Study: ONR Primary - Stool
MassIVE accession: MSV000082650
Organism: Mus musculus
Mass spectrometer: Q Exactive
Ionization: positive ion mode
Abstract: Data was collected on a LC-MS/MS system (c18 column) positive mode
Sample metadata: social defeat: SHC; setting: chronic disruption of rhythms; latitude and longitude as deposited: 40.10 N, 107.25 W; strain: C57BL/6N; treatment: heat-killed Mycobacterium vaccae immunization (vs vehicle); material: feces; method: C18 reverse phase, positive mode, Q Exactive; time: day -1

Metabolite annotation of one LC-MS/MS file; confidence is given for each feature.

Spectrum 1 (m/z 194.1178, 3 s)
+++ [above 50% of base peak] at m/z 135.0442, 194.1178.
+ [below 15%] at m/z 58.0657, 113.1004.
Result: Likely formula C11H15NO2 ([M+H]+, ion C11H16NO2+).
Ranked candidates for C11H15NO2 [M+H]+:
- 1,3-Benzodioxolylbutanamine, CCC(N)Cc1ccc2c(c1)OCO2: 11%
- CNC(C)Cc1cccc(C(=O)O)c1 (in silico): 6%
- 3-[[ethyl(methyl)amino]methyl]benzoic acid, CCN(C)Cc1cccc(C(=O)O)c1: 5%
- none of these: 78%

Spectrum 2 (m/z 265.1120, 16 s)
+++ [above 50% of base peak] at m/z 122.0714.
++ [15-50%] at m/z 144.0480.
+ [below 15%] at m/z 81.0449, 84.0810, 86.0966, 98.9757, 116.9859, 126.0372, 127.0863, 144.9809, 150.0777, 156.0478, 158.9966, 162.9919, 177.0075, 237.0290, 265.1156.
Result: The ion is C12H17N4OS+. Class: Diazines.

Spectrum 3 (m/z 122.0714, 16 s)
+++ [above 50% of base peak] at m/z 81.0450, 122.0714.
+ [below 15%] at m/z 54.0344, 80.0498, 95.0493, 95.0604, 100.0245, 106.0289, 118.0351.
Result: The ion is C6H8N3+.

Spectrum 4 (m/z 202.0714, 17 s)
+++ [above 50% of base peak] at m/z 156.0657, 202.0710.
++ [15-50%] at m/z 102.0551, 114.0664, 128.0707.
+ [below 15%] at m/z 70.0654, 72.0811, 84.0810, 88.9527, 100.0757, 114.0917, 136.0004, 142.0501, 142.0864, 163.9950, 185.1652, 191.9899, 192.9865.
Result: The ion is C8H12NO5+.

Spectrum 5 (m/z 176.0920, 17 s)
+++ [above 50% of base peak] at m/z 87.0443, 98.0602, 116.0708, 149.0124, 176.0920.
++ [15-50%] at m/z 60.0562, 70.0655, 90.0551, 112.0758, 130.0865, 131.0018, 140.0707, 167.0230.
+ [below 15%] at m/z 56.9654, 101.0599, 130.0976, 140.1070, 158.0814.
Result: Likely formula C7H13NO4 ([M+H]+, ion C7H14NO4+). Class: Carboxylic acids and derivatives.
Ranked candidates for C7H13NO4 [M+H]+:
- Spermidic acid, O=C(O)CCCNCCC(=O)O: 41%
- CC(CC(=O)O)NC(C)C(=O)O: 3%
- none of these: 56%

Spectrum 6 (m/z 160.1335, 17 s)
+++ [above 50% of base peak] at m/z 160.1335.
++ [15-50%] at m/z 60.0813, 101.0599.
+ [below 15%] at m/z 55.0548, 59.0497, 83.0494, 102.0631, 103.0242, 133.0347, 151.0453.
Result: The ion is C8H18NO2+.

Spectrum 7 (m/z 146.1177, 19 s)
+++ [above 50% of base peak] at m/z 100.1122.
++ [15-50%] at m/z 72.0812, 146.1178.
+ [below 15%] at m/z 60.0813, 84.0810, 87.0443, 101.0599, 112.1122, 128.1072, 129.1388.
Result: The ion is C7H16NO2+. Class: Carboxylic acids and derivatives.

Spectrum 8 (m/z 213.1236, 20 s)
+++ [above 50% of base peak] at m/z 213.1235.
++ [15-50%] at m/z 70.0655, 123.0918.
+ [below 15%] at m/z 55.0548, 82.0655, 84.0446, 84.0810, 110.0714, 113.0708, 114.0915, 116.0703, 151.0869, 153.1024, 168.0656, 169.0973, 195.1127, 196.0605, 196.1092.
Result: The ion is C10H17N2O3+.

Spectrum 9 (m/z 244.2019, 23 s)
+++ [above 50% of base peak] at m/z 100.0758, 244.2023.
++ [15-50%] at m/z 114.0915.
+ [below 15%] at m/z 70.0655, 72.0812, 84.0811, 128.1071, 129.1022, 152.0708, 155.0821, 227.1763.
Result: Likely formula C12H25N3O2 ([M+H]+, ion C12H26N3O2+).
Ranked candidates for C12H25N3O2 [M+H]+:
- CCC(=O)NCCCCNCCCNC(C)=O (in silico): 17%
- CCC(=O)NCCCNCCCCNC(C)=O (in silico): 4%
- none of these: 79%

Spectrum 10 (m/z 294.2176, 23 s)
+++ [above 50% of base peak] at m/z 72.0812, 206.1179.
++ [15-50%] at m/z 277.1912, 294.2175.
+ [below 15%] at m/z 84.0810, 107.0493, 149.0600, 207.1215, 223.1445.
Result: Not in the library, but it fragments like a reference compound (NCCCCNCCCNC(=O)C=Cc1ccccc1) offset by +18.0106 = +H2O. Ion formula C16H28N3O2+. Suggests water added: a hydrated form, or a less dehydrated ion of the same compound. The formula is firmer than the structure.

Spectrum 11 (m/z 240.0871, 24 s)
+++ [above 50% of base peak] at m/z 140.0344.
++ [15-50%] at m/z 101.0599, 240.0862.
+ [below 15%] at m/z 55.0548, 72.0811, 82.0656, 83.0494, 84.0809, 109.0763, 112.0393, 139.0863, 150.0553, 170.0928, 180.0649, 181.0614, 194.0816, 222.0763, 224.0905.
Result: Likely formula C11H13NO5 ([M+H]+, ion C11H14NO5+). Class: Pyridines and derivatives.

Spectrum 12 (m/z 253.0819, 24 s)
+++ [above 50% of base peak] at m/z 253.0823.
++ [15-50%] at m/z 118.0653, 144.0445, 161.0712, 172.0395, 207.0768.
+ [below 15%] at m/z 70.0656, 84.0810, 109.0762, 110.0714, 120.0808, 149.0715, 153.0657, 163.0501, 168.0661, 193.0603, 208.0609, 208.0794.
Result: Likely formula C11H12N2O5 ([M+H]+, ion C11H13N2O5+).
Ranked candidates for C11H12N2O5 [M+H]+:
- 2-[(2-aminobenzoyl)amino]butanedioic acid, Nc1ccccc1C(=O)NC(CC(=O)O)C(=O)O: 10%
- none of these: 90%

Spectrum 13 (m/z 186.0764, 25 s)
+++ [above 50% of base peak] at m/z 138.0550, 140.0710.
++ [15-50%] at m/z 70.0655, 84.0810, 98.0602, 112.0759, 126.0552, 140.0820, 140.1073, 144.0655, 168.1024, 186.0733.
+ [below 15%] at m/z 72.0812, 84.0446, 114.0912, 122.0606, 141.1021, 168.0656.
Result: The ion is C8H12NO4+.
Ranked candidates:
- N-acetylglucosamine, CC(=O)NC1C(O)OC(CO)C(O)C1O as [M+H-2H2O]+: 28%
- CC(=O)NC1=CC(O)C(CO)OC1O as [M+H-H2O]+: 7%
- CC(=O)NC1C2OCC(O2)C(O)C1O as [M+H-H2O]+: 6%
- N-Acetyl-D-Mannosamine, CC(=O)NC(C=O)C(O)C(O)C(O)CO as [M+H-2H2O]+: 5%
- CC(=O)NC1C(O)OC2COC1C2O as [M+H-H2O]+: 3%
- none of these: 51%

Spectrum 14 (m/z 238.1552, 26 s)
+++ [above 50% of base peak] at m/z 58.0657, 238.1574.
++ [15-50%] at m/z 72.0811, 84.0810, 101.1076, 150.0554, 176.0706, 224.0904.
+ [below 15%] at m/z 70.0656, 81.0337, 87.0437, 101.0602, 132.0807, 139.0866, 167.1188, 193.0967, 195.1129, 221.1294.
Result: No annotation.

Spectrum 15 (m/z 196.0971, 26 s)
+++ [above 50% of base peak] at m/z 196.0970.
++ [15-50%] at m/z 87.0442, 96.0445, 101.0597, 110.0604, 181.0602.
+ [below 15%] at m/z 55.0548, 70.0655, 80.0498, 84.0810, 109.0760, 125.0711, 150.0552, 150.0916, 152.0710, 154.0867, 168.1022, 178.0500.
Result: The ion is C10H14NO3+.

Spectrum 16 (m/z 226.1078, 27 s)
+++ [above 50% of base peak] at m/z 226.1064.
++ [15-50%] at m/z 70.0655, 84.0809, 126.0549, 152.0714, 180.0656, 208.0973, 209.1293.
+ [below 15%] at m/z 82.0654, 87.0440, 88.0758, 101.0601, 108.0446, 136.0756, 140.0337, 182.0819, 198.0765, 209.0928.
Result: The ion is C11H16NO4+.

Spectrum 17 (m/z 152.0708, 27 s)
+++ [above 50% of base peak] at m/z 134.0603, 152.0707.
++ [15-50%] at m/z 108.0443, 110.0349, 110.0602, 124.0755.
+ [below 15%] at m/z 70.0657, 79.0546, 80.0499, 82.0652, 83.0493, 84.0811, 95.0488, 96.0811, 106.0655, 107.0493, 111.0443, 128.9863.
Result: The ion is C8H10NO2+.

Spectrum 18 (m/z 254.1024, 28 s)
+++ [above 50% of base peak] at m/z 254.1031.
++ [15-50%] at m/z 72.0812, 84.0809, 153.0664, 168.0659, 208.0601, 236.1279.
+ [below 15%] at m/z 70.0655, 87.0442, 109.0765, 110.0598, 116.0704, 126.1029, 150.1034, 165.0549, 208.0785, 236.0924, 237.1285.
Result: Ion formula probably C12H16NO5+.

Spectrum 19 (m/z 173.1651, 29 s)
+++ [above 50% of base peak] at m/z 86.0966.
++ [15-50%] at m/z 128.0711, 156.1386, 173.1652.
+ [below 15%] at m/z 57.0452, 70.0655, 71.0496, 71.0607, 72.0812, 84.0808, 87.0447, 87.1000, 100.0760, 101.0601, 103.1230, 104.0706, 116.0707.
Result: Likely formula C9H20N2O ([M+H]+, ion C9H21N2O+). Class: Carboximidic acids and derivatives.

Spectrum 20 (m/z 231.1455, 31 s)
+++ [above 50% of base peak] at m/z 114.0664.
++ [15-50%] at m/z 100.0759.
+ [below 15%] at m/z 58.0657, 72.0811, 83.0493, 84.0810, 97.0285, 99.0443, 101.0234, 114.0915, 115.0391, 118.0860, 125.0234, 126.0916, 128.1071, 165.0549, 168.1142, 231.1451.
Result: Likely formula C9H18N4O3 ([M+H]+, ion C9H19N4O3+).
Ranked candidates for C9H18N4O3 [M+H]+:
- CC(C)C(NC(=O)CN(C)C(=N)N)C(=O)O: 30%
- CC(NC(=N)N)C(=O)NC(C(=O)O)C(C)C (in silico): 7%
- none of these: 63%
